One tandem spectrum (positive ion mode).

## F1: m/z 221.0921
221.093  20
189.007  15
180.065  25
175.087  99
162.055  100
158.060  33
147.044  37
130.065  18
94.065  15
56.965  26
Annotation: Ion formula C11H13N2O3+; adduct and structure open. Eluted at 2.0 min.
Peak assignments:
- m/z 221.093 precursor
- m/z 180.065 C9H10NO3+ (loss of C2H3N)
- m/z 175.087 C10H11N2O+ (loss of CH2O2)
- m/z 162.055 C9H8NO2+ (loss of C2H5NO)
- m/z 158.060 C10H8NO+ (loss of CH5NO2)
- m/z 147.044 C9H7O2+ (loss of C2H6N2O)
- m/z 130.065 C9H8N+ (loss of C2H5NO3)
- m/z 94.065 C6H8N+ (loss of C5H5NO3)

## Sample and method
Organism or sample type: Mus musculus
MS platform: Q Exactive
Preparation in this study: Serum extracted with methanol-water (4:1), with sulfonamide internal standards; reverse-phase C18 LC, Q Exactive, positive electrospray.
Sample metadata: extract: methanol-water (4:1); material: serum; treatment: sleep deprivation; strain: C57BL/6N; method: C18 reverse phase, positive mode, Q Exactive
Study: ONR Primary - plasma
